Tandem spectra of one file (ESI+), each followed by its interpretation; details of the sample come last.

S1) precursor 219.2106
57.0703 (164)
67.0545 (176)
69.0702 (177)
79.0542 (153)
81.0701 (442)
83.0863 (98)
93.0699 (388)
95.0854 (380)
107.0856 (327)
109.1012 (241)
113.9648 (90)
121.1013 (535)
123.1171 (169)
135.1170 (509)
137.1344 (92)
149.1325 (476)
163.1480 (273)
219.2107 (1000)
Composition C16H27+; not identified further. Estimated probability 1.00. Observed at 5.2 min.
Assigned peaks: 57.0703 C4H9+ | 67.0545 C5H7+ | 69.0702 C5H9+ | 79.0542 C6H7+ | 81.0701 C6H9+ | 83.0863 C6H11+ | 93.0699 C7H9+ | 95.0854 C7H11+ | 107.0856 C8H11+ | 109.1012 C8H13+ | 121.1013 C9H13+ (C7H14 lost) | 123.1171 C9H15+ (C7H12 lost) | 135.1170 C10H15+ (C6H12 lost) | 149.1325 C11H17+ (C5H10 lost) | 163.1480 C12H19+ (C4H8 lost) | 219.2107 C16H27+ (precursor)

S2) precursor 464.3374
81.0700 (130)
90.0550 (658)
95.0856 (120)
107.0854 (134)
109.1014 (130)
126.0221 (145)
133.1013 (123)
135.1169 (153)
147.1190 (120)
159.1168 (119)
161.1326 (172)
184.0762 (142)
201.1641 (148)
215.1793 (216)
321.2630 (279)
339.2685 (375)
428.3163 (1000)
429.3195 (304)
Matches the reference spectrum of Ala-DCA. Formula C27H45NO5, ion [M+H]+, structure CC(NC(=O)CCC(C)C1CCC2C3CCC4CC(O)CCC4(C)C3CC(O)C12C)C(=O)O. Could also be Alanine conjugated chenodeoxycholic acid (CC(NC(=O)CCC(C)C1CCC2C3C(O)CC4CC(O)CCC4(C)C3CCC12C)C(=O)O). Observed at 4.7 min.
Assigned peaks: 81.0700 C6H9+ | 90.0550 C3H8NO2+ | 95.0856 C7H11+ | 107.0854 C8H11+ | 109.1014 C8H13+ | 133.1013 C10H13+ | 135.1169 C10H15+ | 159.1168 C12H15+ | 161.1326 C12H17+ | 201.1641 C15H21+ | 215.1793 C16H23+ | 321.2630 C17H37O5+ | 339.2685 C24H35O+ | 428.3163 C27H42NO3+ (2 H2O lost)

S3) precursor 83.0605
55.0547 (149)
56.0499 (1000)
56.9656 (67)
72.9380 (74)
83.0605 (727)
Ion C4H7N2+, likely [M+H]+ of C4H6N2; structure open. Estimated probability 0.94. Observed at 5.2 min.
Assigned peaks: 56.0499 C3H6N+ (HCN lost) | 83.0605 C4H7N2+ (precursor)
Chance of each structure for C4H6N2 [M+H]+: 0.34 Fomepizole, Cc1cn[nH]c1 | 0.06 4-methylimidazole, Cc1cnc[nH]1 | 0.60 not listed

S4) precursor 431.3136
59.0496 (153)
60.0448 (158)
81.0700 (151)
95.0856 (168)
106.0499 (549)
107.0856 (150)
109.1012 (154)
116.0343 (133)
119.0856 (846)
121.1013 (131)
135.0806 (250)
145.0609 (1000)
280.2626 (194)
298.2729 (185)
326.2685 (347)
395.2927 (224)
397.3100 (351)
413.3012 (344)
Ion C22H43N2O6+, likely [M+H]+ of C22H42N2O6; structure open. Class: Carboxylic acids and derivatives. Estimated probability 1.00. Observed at 5.3 min.
Assigned peaks: 59.0496 C3H7O+ | 60.0448 C2H6NO+ | 81.0700 C6H9+ | 95.0856 C7H11+ | 106.0499 C3H8NO3+ | 107.0856 C8H11+ | 109.1012 C8H13+ | 116.0343 C4H6NO3+ | 119.0856 C9H11+ | 121.1013 C9H13+ | 135.0806 C9H11O+ | 145.0609 C5H9N2O3+ | 280.2626 C18H34NO+ | 298.2729 C18H36NO2+ | 326.2685 C19H36NO3+ | 395.2927 C22H39N2O4+ (2 H2O lost) | 413.3012 C22H41N2O5+ (H2O lost)
Chance of each structure for C22H42N2O6 [M+H]+: 0.17 N-3-hydroxy-13-methyl-hexadecanoyl glycyl-serine, CC(C)CCCCCCCCCCCC(O)CC(=O)NCC(=O)NC(CO)C(=O)O | 0.03 CCCCCCCCCCCCCCC(O)CC(=O)NCC(=O)NC(CO)C(=O)O (in silico) | 0.80 not listed

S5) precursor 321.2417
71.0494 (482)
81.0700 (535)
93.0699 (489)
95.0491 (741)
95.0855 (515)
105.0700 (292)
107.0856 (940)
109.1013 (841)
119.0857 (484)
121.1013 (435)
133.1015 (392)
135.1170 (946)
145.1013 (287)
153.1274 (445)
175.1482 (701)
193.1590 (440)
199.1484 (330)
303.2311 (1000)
Ion C20H33O3+, likely [M+H]+ of C20H32O3; structure open. Estimated probability 0.77. Observed at 4.8 min.
Assigned peaks: 71.0494 C4H7O+ | 81.0700 C6H9+ | 93.0699 C7H9+ | 95.0491 C6H7O+ | 95.0855 C7H11+ | 105.0700 C8H9+ | 107.0856 C8H11+ | 109.1013 C8H13+ | 119.0857 C9H11+ | 121.1013 C9H13+ | 133.1015 C10H13+ | 135.1170 C10H15+ | 145.1013 C11H13+ | 153.1274 C10H17O+ | 175.1482 C13H19+ | 193.1590 C13H21O+ | 303.2311 C20H31O2+ (H2O lost)

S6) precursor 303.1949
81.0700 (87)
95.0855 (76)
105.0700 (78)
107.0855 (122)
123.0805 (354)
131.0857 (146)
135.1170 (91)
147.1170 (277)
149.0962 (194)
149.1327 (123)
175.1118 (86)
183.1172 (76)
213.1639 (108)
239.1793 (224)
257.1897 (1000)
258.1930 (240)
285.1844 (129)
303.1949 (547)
Ion C19H27O3+, likely [M+H]+ of C19H26O3; structure open. Estimated probability 0.93. Observed at 4.9 min.
Assigned peaks: 81.0700 C6H9+ | 95.0855 C7H11+ | 105.0700 C8H9+ | 107.0855 C8H11+ | 123.0805 C8H11O+ | 131.0857 C10H11+ | 135.1170 C10H15+ | 147.1170 C11H15+ | 149.0962 C10H13O+ | 149.1327 C11H17+ | 175.1118 C12H15O+ | 183.1172 C14H15+ | 213.1639 C16H21+ (C3H6O3 lost) | 239.1793 C18H23+ (CH2O2 + H2O lost) | 257.1897 C18H25O+ (CH2O2 lost) | 285.1844 C19H25O2+ (H2O lost) | 303.1949 C19H27O3+ (precursor)
Chance of each structure for C19H26O3 [M+H]+: 0.13 CC12CCCC3(OC1=O)C2CCC12CC(=O)C(CCC13C)C2 | 0.11 CC12CCCC3(COC1=O)C1CCC4CC1(CCC23)CC4=O | 0.76 not listed

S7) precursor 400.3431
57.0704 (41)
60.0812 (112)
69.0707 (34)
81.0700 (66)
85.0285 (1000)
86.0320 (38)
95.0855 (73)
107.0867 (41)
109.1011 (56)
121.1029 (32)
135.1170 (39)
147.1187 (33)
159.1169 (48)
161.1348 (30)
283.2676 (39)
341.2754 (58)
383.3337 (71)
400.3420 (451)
Level 3: C23H45NO4 | [M+H]+ | CAR 16:0 or isomer. Compound class: acylcarnitine. Observed at 5.3 min.
Assigned peaks: 57.0704 C4H9+ | 60.0812 C3H10N+ | 69.0707 C5H9+ | 81.0700 C6H9+ | 85.0285 C4H5O2+ | 95.0855 C7H11+ | 400.3420 C23H46NO4+ (precursor)

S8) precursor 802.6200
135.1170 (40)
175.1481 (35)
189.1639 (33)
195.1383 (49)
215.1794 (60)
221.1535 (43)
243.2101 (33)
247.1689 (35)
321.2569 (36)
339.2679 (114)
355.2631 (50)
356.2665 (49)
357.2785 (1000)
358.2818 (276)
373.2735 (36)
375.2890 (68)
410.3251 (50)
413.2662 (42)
Composition C48H84NO8+; not identified further. Another ion of the same compound would help confirm this. Estimated probability 0.98. Observed at 5.0 min.
Assigned peaks: 135.1170 C10H15+ | 195.1383 C12H19O2+ | 215.1794 C16H23+ | 221.1535 C14H21O2+ | 339.2679 C24H35O+ | 355.2631 C24H35O2+ | 357.2785 C24H37O2+ | 375.2890 C24H39O3+ | 410.3251 C24H44NO4+ | 413.2662 C26H37O4+

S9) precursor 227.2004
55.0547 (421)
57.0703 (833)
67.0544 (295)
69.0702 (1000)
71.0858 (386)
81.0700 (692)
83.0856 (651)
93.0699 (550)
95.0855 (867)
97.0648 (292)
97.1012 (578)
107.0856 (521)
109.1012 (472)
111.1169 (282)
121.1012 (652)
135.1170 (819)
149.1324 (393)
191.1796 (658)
Composition C14H27O2+; not identified further. Estimated probability 1.00. Observed at 5.0 min.
Assigned peaks: 55.0547 C4H7+ | 57.0703 C4H9+ | 67.0544 C5H7+ | 69.0702 C5H9+ | 71.0858 C5H11+ | 81.0700 C6H9+ | 83.0856 C6H11+ | 93.0699 C7H9+ | 95.0855 C7H11+ | 97.0648 C6H9O+ | 97.1012 C7H13+ | 107.0856 C8H11+ | 109.1012 C8H13+ | 111.1169 C8H15+ | 121.1012 C9H13+ | 149.1324 C11H17+ (C3H10O2 lost) | 191.1796 C14H23+ (2 H2O lost)

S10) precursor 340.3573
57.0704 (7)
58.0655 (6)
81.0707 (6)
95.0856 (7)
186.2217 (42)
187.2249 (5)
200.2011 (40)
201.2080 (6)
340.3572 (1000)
Composition C22H46NO+; not identified further. Estimated probability 1.00. Observed at 5.0 min.
Assigned peaks: 57.0704 C4H9+ | 58.0655 C3H8N+ | 81.0707 C6H9+ | 95.0856 C7H11+ | 186.2217 C12H28N+ | 200.2011 C12H26NO+ | 340.3572 C22H46NO+ (precursor)

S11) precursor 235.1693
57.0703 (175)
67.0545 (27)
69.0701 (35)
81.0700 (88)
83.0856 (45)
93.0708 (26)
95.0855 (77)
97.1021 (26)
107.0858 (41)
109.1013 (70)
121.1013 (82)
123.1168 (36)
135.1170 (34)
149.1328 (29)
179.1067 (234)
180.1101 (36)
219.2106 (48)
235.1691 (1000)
Composition C15H23O2+; not identified further. Estimated probability 1.00. Observed at 5.3 min.
Assigned peaks: 57.0703 C4H9+ | 67.0545 C5H7+ | 69.0701 C5H9+ | 81.0700 C6H9+ | 83.0856 C6H11+ | 93.0708 C7H9+ | 95.0855 C7H11+ | 97.1021 C7H13+ | 107.0858 C8H11+ | 109.1013 C8H13+ | 121.1013 C9H13+ | 123.1168 C9H15+ | 135.1170 C10H15+ | 149.1328 C11H17+ (C4H6O2 lost) | 179.1067 C11H15O2+ (C4H8 lost) | 235.1691 C15H23O2+ (precursor)

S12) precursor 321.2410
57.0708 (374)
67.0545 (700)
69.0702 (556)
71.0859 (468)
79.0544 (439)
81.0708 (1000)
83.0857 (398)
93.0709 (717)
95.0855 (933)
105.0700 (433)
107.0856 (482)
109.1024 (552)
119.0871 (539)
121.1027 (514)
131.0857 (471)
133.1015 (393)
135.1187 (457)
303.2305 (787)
Ion C20H33O3+, likely [M+H]+ of C20H32O3; structure open. Estimated probability 0.82. Observed at 5.2 min.
Assigned peaks: 57.0708 C4H9+ | 67.0545 C5H7+ | 69.0702 C5H9+ | 71.0859 C5H11+ | 79.0544 C6H7+ | 81.0708 C6H9+ | 83.0857 C6H11+ | 93.0709 C7H9+ | 95.0855 C7H11+ | 105.0700 C8H9+ | 107.0856 C8H11+ | 109.1024 C8H13+ | 131.0857 C10H11+ | 133.1015 C10H13+ | 303.2305 C20H31O2+ (H2O lost)

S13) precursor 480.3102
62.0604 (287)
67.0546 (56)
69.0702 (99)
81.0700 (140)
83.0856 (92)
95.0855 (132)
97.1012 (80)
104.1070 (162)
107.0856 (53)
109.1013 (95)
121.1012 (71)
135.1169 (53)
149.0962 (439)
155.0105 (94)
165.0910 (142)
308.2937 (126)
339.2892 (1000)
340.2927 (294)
LPE 18:1, C23H46NO7P, [M+H]+; lysophosphatidylethanolamine by its class-specific fragments. Double-bond position and branching are not determined. Observed at 5.2 min.
Assigned peaks: 62.0604 C2H8NO+ | 67.0546 C5H7+ | 69.0702 C5H9+ | 81.0700 C6H9+ | 83.0856 C6H11+ | 95.0855 C7H11+ | 97.1012 C7H13+ | 107.0856 C8H11+ | 109.1013 C8H13+ | 121.1012 C9H13+ | 135.1169 C10H15+ | 149.0962 C10H13O+ | 155.0105 C3H8O5P+ | 165.0910 C10H13O2+ | 308.2937 C20H38NO+ | 339.2892 C21H39O3+

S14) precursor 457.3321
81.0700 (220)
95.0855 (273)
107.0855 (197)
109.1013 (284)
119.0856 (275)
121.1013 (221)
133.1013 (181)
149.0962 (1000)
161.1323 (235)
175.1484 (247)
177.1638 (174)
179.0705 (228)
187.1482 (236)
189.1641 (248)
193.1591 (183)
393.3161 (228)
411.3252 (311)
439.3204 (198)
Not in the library, but it fragments like Betulonic acid (C=C(C)C1CCC2(C(=O)O)CCC3(C)C(CCC4C5(C)CCC(=O)C(C)(C)C5CCC43C)C12) offset by +1.9793 = +O -CH2. (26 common, 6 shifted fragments) Ion C29H45O4+, neutral C29H44O4. The scaffold is a hypothesis. Observed at 5.2 min.
Assigned peaks: 81.0700 C6H9+ | 95.0855 C7H11+ | 107.0855 C8H11+ | 109.1013 C8H13+ | 119.0856 C9H11+ | 121.1013 C9H13+ | 133.1013 C10H13+ | 149.0962 C10H13O+ | 161.1323 C12H17+ | 175.1484 C13H19+ | 177.1638 C13H21+ | 187.1482 C14H19+ | 189.1641 C14H21+ | 193.1591 C13H21O+ | 393.3161 C28H41O+ (CH2O2 + H2O lost) | 411.3252 C28H43O2+ (CH2O2 lost) | 439.3204 C29H43O3+ (H2O lost)

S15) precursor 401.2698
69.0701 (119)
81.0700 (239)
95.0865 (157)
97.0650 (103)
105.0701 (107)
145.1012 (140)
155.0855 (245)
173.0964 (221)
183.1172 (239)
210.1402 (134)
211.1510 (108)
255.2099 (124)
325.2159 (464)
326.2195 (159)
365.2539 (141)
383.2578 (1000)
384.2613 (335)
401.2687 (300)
Composition C25H37O4+; not identified further. Estimated probability 0.99. Observed at 4.9 min.
Assigned peaks: 69.0701 C5H9+ | 81.0700 C6H9+ | 95.0865 C7H11+ | 97.0650 C6H9O+ | 105.0701 C8H9+ | 145.1012 C11H13+ | 155.0855 C12H11+ | 173.0964 C12H13O+ | 183.1172 C14H15+ | 210.1402 C16H18+• | 255.2099 C19H27+ | 325.2159 C22H29O2+ (C3H8O2 lost) | 383.2578 C25H35O3+ (H2O lost) | 401.2687 C25H37O4+ (precursor)
Chance of each structure for C25H36O4 [M+H]+: 0.10 Neocyclocitrinol C, CC(=CC(O)C(C)O)C1CCC2C3=CC(=O)C4CC(=CCC(O)C4)C3CCC12C | 0.09 Cyclocitrinol, CC(O)C=CC(C)(O)C1CCC2C3=CC(=O)C4CC(=CCC(O)C4)C3CCC21C | 0.05 Isocyclocitrinol B, CC=CC(O)C(C)(O)C1CCC2C3=CC(=O)C4CC(=CCC(O)C4)C3CCC21C | 0.76 not listed

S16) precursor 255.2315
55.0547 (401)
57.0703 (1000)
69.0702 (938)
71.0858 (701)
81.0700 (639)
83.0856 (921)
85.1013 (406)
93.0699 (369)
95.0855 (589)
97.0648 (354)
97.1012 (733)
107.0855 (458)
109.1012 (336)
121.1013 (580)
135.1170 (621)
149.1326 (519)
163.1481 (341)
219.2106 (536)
Composition C16H31O2+; not identified further. Class: Fatty Acyls. Estimated probability 1.00. Observed at 5.2 min.
Assigned peaks: 55.0547 C4H7+ | 57.0703 C4H9+ | 69.0702 C5H9+ | 71.0858 C5H11+ | 81.0700 C6H9+ | 83.0856 C6H11+ | 85.1013 C6H13+ | 93.0699 C7H9+ | 95.0855 C7H11+ | 97.0648 C6H9O+ | 97.1012 C7H13+ | 107.0855 C8H11+ | 109.1012 C8H13+ | 121.1013 C9H13+ | 135.1170 C10H15+ | 219.2106 C16H27+ (2 H2O lost)

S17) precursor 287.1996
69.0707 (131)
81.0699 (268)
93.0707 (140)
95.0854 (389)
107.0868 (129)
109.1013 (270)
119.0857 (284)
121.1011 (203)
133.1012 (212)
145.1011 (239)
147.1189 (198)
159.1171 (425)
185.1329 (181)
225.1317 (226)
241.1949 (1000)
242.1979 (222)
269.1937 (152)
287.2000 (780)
Composition C19H27O2+; not identified further. Estimated probability 1.00. Observed at 5.0 min.
Assigned peaks: 69.0707 C5H9+ | 81.0699 C6H9+ | 93.0707 C7H9+ | 95.0854 C7H11+ | 107.0868 C8H11+ | 109.1013 C8H13+ | 119.0857 C9H11+ | 121.1011 C9H13+ | 133.1012 C10H13+ | 145.1011 C11H13+ | 159.1171 C12H15+ | 185.1329 C14H17+ | 241.1949 C18H25+ (CH2O2 lost) | 287.2000 C19H27O2+ (precursor)

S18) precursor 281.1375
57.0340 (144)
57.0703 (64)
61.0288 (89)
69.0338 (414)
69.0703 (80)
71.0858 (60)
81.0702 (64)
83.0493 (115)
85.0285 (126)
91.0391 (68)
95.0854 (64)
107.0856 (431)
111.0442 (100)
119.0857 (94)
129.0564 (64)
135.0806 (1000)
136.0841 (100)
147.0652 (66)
Composition C15H21O5+; not identified further. Estimated probability 1.00. Observed at 4.9 min.
Assigned peaks: 57.0340 C3H5O+ | 57.0703 C4H9+ | 61.0288 C2H5O2+ | 69.0338 C4H5O+ | 69.0703 C5H9+ | 71.0858 C5H11+ | 81.0702 C6H9+ | 83.0493 C5H7O+ | 85.0285 C4H5O2+ | 91.0391 C3H7O3+ | 95.0854 C7H11+ | 107.0856 C8H11+ | 111.0442 C6H7O2+ | 119.0857 C9H11+ | 135.0806 C9H11O+ | 147.0652 C6H11O4+
Chance of each structure for C15H22O6 [M+H-H2O]+: 0.27 Cc1ccc(C2OC(CO)C(O)C(C(O)CO)O2)cc1C | 0.09 Cc1ccc(C2OCC(O)C(C(O)C(O)CO)O2)cc1C | 0.07 Cc1ccc(C2OCC(O)C(C(O)C(O)CO)O2)c(C)c1 | 0.57 not listed

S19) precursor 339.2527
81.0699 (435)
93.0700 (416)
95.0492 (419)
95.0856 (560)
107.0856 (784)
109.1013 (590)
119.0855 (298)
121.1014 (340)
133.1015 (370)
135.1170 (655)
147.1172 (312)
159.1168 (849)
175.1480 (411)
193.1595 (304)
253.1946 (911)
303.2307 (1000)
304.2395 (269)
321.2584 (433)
Ion C20H35O4+, likely [M+H]+ of C20H34O4; structure open. Estimated probability 0.82. Observed at 4.8 min.
Assigned peaks: 81.0699 C6H9+ | 93.0700 C7H9+ | 95.0492 C6H7O+ | 95.0856 C7H11+ | 107.0856 C8H11+ | 109.1013 C8H13+ | 119.0855 C9H11+ | 121.1014 C9H13+ | 133.1015 C10H13+ | 135.1170 C10H15+ | 147.1172 C11H15+ | 159.1168 C12H15+ | 175.1480 C13H19+ | 193.1595 C13H21O+ | 253.1946 C19H25+ (CH10O4 lost) | 303.2307 C20H31O2+ (2 H2O lost) | 304.2395 C20H32O2+•
Chance of each structure for C20H34O4 [M+H]+: 0.06 CC1CCC2C(C)(CO)C(O)CCC2(C)C12CCC1(CCOC1)O2 | 0.04 COC1CCC2C3C(O)C(O)C4CC(O)CCC4(C)C3CCC12C | 0.04 aphidicolin, CC1(CO)C(O)CCC2(C)C1CCC1CC3CC12CCC3(O)CO | 0.86 not listed

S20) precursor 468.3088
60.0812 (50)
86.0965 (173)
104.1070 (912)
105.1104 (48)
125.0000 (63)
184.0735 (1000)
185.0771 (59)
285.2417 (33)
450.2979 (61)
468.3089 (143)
lysophosphatidylcholine; LPC 14:0; C22H46NO7P; [M+H]+. Branching and the place of the chain on the backbone are not determined. Observed at 4.9 min.
Assigned peaks: 60.0812 C3H10N+ | 86.0965 C5H12N+ | 104.1070 C5H14NO+ | 125.0000 C2H6O4P+ | 184.0735 C5H15NO4P+ | 450.2979 C22H45NO6P+ (H2O lost) | 468.3089 C22H47NO7P+ (precursor)

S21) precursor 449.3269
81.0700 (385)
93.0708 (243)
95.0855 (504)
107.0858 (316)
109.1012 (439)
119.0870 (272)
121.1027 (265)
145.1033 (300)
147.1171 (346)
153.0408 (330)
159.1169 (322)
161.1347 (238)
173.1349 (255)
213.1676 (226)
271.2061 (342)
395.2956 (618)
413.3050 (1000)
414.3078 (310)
Composition C27H45O5+; not identified further. Class: Steroids and steroid derivatives. Estimated probability 1.00. Observed at 4.7 min.
Assigned peaks: 81.0700 C6H9+ | 93.0708 C7H9+ | 95.0855 C7H11+ | 107.0858 C8H11+ | 109.1012 C8H13+ | 147.1171 C11H15+ | 159.1169 C12H15+ | 271.2061 C19H27O+ | 395.2956 C27H39O2+ (3 H2O lost) | 413.3050 C27H41O3+ (2 H2O lost)

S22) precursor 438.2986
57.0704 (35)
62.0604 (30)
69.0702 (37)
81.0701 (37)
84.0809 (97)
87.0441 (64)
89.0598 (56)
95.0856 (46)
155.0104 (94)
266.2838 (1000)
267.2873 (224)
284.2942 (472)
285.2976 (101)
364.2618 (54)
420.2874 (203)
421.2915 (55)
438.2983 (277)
Level 3: C21H44NO6P | [M+H]+ | LPE O-16:1 or isomer. The chain is known only by its carbons and double bonds. Belongs to ether lysophosphatidylethanolamine. Observed at 5.3 min.
Assigned peaks: 81.0701 C6H9+ | 84.0809 C5H10N+ | 95.0856 C7H11+ | 155.0104 C3H8O5P+ | 266.2838 C18H36N+ | 284.2942 C18H38NO+ | 364.2618 C18H39NO4P+ (C3H6O2 lost) | 420.2874 C21H43NO5P+ (H2O lost) | 438.2983 C21H45NO6P+ (precursor)

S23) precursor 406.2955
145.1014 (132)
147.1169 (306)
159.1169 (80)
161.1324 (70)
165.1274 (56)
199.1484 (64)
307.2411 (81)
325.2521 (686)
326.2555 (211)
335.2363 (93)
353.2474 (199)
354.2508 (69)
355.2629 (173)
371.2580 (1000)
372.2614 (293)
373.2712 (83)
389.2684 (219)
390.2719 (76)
Ion C24H40NO4+, likely [M+NH4]+ of C24H36O4; structure open. Class: Steroids and steroid derivatives. Estimated probability 0.98. Observed at 4.9 min.
Assigned peaks: 145.1014 C11H13+ | 147.1169 C11H15+ | 159.1169 C12H15+ | 161.1324 C12H17+ | 165.1274 C11H17O+ | 199.1484 C15H19+ | 307.2411 C23H31+ (CH9NO4 lost) | 325.2521 C23H33O+ (CH7NO3 lost) | 335.2363 C24H31O+ (H9NO3 lost) | 353.2474 C24H33O2+ (2 H2O + NH3 lost) | 371.2580 C24H35O3+ (H2O + NH3 lost) | 389.2684 C24H37O4+ (NH3 lost)
Chance of each structure for C24H36O4 [M+NH4]+: 0.45 3,12-Diketocholanic acid, CC(CCC(=O)O)C1CCC2C3CCC4CC(=O)CCC4(C)C3CC(=O)C12C | 0.07 3,7-Diketocholanic acid, CC(CCC(=O)O)C1CCC2C3C(=O)CC4CC(=O)CCC4(C)C3CCC12C | 0.48 not listed

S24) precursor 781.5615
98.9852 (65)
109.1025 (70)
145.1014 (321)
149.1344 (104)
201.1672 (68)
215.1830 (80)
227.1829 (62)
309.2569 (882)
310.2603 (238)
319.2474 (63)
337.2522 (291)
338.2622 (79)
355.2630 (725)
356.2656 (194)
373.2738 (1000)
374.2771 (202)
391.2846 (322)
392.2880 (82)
Composition C48H77O8+; not identified further. Class: Steroids and steroid derivatives. Estimated probability 1.00. Observed at 4.9 min.
Assigned peaks: 145.1014 C11H13+ | 309.2569 C23H33+ | 319.2474 C17H35O5+ | 337.2522 C24H33O+ | 355.2630 C24H35O2+ | 373.2738 C24H37O3+ | 391.2846 C24H39O4+

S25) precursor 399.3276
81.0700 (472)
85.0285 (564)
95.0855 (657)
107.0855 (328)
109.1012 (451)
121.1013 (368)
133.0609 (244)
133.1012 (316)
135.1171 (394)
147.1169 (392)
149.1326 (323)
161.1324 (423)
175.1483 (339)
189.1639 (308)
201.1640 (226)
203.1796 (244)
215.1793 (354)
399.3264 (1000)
Ion formula probably C27H43O2+. Estimated probability 0.80. Observed at 5.1 min.
Assigned peaks: 81.0700 C6H9+ | 85.0285 C4H5O2+ | 95.0855 C7H11+ | 107.0855 C8H11+ | 109.1012 C8H13+ | 121.1013 C9H13+ | 133.1012 C10H13+ | 135.1171 C10H15+ | 147.1169 C11H15+ | 149.1326 C11H17+ | 161.1324 C12H17+ | 175.1483 C13H19+ | 189.1639 C14H21+ | 201.1640 C15H21+ | 203.1796 C15H23+ | 215.1793 C16H23+ | 399.3264 C27H43O2+ (precursor)

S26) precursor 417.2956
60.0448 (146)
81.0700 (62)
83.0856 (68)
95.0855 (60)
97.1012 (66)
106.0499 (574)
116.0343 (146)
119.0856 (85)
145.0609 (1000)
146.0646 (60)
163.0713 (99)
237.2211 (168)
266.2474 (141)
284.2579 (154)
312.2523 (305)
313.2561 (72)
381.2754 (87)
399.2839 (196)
Ion C21H41N2O6+, likely [M+H]+ of C21H40N2O6; structure open. Class: Carboxylic acids and derivatives. Estimated probability 1.00. Observed at 5.1 min.
Assigned peaks: 60.0448 C2H6NO+ | 81.0700 C6H9+ | 83.0856 C6H11+ | 95.0855 C7H11+ | 97.1012 C7H13+ | 106.0499 C3H8NO3+ | 116.0343 C4H6NO3+ | 119.0856 C9H11+ | 145.0609 C5H9N2O3+ | 163.0713 C5H11N2O4+ | 237.2211 C16H29O+ | 266.2474 C17H32NO+ | 284.2579 C17H34NO2+ | 312.2523 C18H34NO3+ | 381.2754 C21H37N2O4+ (2 H2O lost) | 399.2839 C21H39N2O5+ (H2O lost)
Chance of each structure for C21H40N2O6 [M+H]+: 0.15 CCCCCCCCCCCCCC(O)CC(=O)NCC(=O)NC(CO)C(=O)O (in silico) | 0.06 CC(C)CCCCCCCCCCC(O)CC(=O)NCC(=O)NC(CO)C(=O)O (in silico) | 0.79 not listed

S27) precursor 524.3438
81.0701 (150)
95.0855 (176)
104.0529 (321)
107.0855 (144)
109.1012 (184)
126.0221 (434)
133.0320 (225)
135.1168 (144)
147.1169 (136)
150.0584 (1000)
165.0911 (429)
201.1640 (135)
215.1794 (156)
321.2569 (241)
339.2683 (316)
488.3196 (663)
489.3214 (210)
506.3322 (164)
Ion C29H50NO5S+, likely [M+H]+ of C29H49NO5S; structure open. Class: Steroids and steroid derivatives. Estimated probability 0.95. Observed at 5.0 min.
Assigned peaks: 81.0701 C6H9+ | 95.0855 C7H11+ | 104.0529 C4H10NS+ | 107.0855 C8H11+ | 109.1012 C8H13+ | 126.0221 C2H8NO3S+ | 133.0320 C5H9O2S+ | 135.1168 C10H15+ | 147.1169 C11H15+ | 150.0584 C5H12NO2S+ | 165.0911 C10H13O2+ | 201.1640 C15H21+ | 215.1794 C16H23+ | 339.2683 C24H35O+ | 488.3196 C29H46NO3S+ (2 H2O lost) | 506.3322 C29H48NO4S+ (H2O lost)
Chance of each structure for C29H49NO5S [M+H]+: 0.22 Met-DCA, CSCCC(NC(=O)CCC(C)C1CCC2C3CCC4CC(O)CCC4(C)C3CC(O)C12C)C(=O)O | 0.78 not listed

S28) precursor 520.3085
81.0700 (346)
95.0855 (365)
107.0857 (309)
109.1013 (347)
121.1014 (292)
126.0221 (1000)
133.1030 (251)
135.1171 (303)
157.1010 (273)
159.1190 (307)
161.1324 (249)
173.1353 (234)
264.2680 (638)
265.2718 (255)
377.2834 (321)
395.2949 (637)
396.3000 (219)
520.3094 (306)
Ion formula probably C29H46NO5S+. Estimated probability 0.78. Observed at 5.0 min.
Assigned peaks: 81.0700 C6H9+ | 95.0855 C7H11+ | 107.0857 C8H11+ | 109.1013 C8H13+ | 121.1014 C9H13+ | 126.0221 C2H8NO3S+ | 135.1171 C10H15+ | 157.1010 C12H13+ | 161.1324 C12H17+ | 173.1353 C10H21S+ | 264.2680 C18H34N+ | 377.2834 C27H37O+ | 520.3094 C29H46NO5S+ (precursor)

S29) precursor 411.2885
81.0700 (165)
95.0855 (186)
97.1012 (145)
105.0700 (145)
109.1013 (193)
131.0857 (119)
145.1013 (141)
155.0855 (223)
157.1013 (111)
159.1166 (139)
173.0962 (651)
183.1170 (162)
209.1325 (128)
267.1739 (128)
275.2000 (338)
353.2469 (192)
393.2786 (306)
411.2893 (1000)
Composition C27H39O3+; not identified further. Estimated probability 0.97. Observed at 5.2 min.
Assigned peaks: 81.0700 C6H9+ | 95.0855 C7H11+ | 97.1012 C7H13+ | 105.0700 C8H9+ | 109.1013 C8H13+ | 131.0857 C10H11+ | 145.1013 C11H13+ | 155.0855 C12H11+ | 157.1013 C12H13+ | 159.1166 C12H15+ | 173.0962 C12H13O+ | 183.1170 C14H15+ | 209.1325 C16H17+ | 267.1739 C19H23O+ | 275.2000 C18H27O2+ | 353.2469 C24H33O2+ (C3H6O lost) | 393.2786 C27H37O2+ (H2O lost) | 411.2893 C27H39O3+ (precursor)

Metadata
Source: Mus musculus
Mass spectrometer: Q Exactive
Study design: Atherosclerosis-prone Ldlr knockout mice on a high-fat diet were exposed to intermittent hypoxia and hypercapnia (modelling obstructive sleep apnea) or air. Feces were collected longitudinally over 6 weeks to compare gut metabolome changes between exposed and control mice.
Health: healthy
Genotype: Ldlr knockout
Time: age 13.5 weeks
Material: feces
Medium: high-fat diet
Method: RPLC positive mode Q Exactive
Treatment: air (control)
Data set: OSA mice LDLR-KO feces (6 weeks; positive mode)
